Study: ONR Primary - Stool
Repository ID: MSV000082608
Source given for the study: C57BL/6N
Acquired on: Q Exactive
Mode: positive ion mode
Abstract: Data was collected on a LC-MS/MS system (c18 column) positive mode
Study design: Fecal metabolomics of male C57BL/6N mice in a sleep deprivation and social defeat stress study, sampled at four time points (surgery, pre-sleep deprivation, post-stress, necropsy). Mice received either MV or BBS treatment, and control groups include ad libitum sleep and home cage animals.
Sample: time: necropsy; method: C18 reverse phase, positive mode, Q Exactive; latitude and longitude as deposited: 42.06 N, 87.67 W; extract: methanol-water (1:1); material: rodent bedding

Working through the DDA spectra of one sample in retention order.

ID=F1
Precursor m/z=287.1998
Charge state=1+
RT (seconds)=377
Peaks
62.9038(50)|62.9720(53)|79.0544(78) (C6H7+)|81.0703(290) (C6H9+)|83.0859(86) (C6H11+)|93.0699(129) (C7H9+)|
105.0701(82) (C8H9+)|107.0853(495) (C8H11+)|109.1012(164) (C8H13+)|119.0858(156) (C9H11+)|121.1014(453) (C9H13+)|131.0856(95) (C10H11+)|
133.1016(132) (C10H13+)|135.0801(166) (C9H11O+)|135.1169(619) (C10H15+)|149.1325(157) (C11H17+)|151.0750(70) (C9H11O2+)|153.0916(132) (C9H13O2+)|
159.1170(99) (C12H15+)|165.1826(70)|171.1177(80) (C13H15+)|187.1121(87) (C13H15O+)|193.2449(65)|205.1226(158) (C13H17O2+)|
241.1958(289) (C18H25+)|269.1891(121) (C19H25O+)|287.2004(999) (precursor)
ID: The ion is C19H27O2+.

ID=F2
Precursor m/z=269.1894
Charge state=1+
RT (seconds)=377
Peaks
69.0701(42) (C5H9+)|81.0701(99) (C6H9+)|93.0698(60) (C7H9+)|95.0854(34) (C7H11+)|131.0855(43) (C10H11+)|143.0858(44) (C11H11+)|
145.1013(58) (C11H13+)|147.1157(27)|155.0856(157) (C12H11+)|157.1008(51) (C12H13+)|169.1015(41) (C13H13+)|171.0800(30) (C12H11O+)|
171.1169(31) (C13H15+)|173.1325(477) (C13H17+)|181.1013(50) (C14H13+)|185.1315(56) (C14H17+)|187.1122(33) (C13H15O+)|195.1169(388) (C15H15+)|
196.1190(29)|199.1488(95) (C15H19+)|201.1275(41) (C14H17O+)|209.1327(118) (C16H17+)|211.1477(180) (C16H19+)|213.1266(112) (C15H17O+)|
241.1953(31) (C18H25+)|251.1796(475) (C19H23+)|252.1822(33)|269.1892(999) (precursor)
ID: The ion is C19H25O+.

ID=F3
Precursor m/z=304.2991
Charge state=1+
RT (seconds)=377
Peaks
58.0655(166) (C3H8N+)|84.9598(36)|91.0543(544) (C7H7+)|212.2372(306) (C14H30N+)|281.1412(60)|304.2989(999) (precursor)
ID: [M]+ of C21H38N: Benzododecinium, CCCCCCCCCCCC[N+](C)(C)Cc1ccccc1, or an isomer much like it.
Ranked candidates for C21H38N [M]+: Benzododecinium, CCCCCCCCCCCC[N+](C)(C)Cc1ccccc1 (0.96); none of these (0.04)

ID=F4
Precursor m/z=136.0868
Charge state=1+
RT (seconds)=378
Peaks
51.9423(32)|67.0544(250) (C5H7+)|70.9421(45)|79.0543(146) (C6H7+)|81.0700(250) (C6H9+)|91.0543(71)|
93.0698(212)|94.0652(58) (C6H8N+)|95.0600(168) (C5H7N2+)|95.0854(217)|96.0683(54)|107.0490(160)|
107.0855(79)|109.0760(467) (C6H9N2+)|111.9680(50)|136.0868(999) (precursor)
ID: The ion is C7H10N3+.

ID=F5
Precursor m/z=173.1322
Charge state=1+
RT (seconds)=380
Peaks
67.0546(38) (C5H7+)|81.0699(23)|90.9032(177)|91.0543(89) (C7H7+)|105.0699(58) (C8H9+)|117.0696(77) (C9H9+)|
122.0192(59)|131.0855(599) (C10H11+)|131.9297(160)|145.1009(122) (C11H13+)|149.9404(322)|150.0140(61)|
173.1324(999) (precursor)
ID: The ion is C13H17+.
Ranked candidates for C13H18O [M+H-H2O]+: 4,6,7-trimethyl-1,2,3,4-tetrahydronaphthalen-1-ol, Cc1cc2c(cc1C)C(O)CCC2C (0.10); 2,2,4,7-tetramethyl-1,3-dihydroinden-1-ol, Cc1ccc(C)c2c1CC(C)(C)C2O (0.04); none of these (0.86)

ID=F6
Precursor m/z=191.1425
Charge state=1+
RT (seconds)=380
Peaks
67.0546(51) (C5H7+)|79.0544(53) (C6H7+)|81.0699(109) (C6H9+)|91.0541(121) (C7H7+)|93.0699(175) (C7H9+)|95.0854(110) (C7H11+)|
97.0647(38)|105.0699(135) (C8H9+)|107.0853(134) (C8H11+)|109.0647(39)|117.0696(43) (C9H9+)|119.0854(34)|
121.1011(38)|131.0854(360) (C10H11+)|133.1014(35)|135.1169(48) (C10H15+)|145.1012(105) (C11H13+)|147.1170(343) (C11H15+)|
149.1321(31)|163.1473(37)|167.9767(38)|173.1324(999) (C13H17+)|174.1357(101)|191.1428(985) (precursor)
ID: The ion is C13H19O+.

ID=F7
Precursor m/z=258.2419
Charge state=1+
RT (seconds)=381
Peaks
57.0704(181) (C4H9+)|58.0655(748) (C3H8N+)|62.0606(277) (C2H8NO+)|71.0859(79) (C5H11+)|72.0449(98) (C3H6NO+)|85.1013(46) (C6H13+)|
119.0847(62) (C9H11+)|212.2377(86) (C14H30N+)|230.2476(999) (C14H32NO+)|240.2330(424) (C15H30NO+)|240.2682(59)|258.2431(844) (precursor)
ID: Ion C15H32NO2+, likely [M+H]+ of C15H31NO2; structure open.
Ranked candidates for C15H31NO2 [M+H]+: CCCCCCCCCCCCN(C=O)CCO (in silico) (0.20); none of these (0.80)

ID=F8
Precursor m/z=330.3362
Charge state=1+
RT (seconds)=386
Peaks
70.0654(25)|71.0859(28) (C5H11+)|88.0757(40)|89.9711(20)|106.0860(36)|131.1525(22)|
161.9604(22)|312.3249(92) (C20H42NO+)|330.3362(999) (precursor)
ID: The ion is C20H44NO2+.
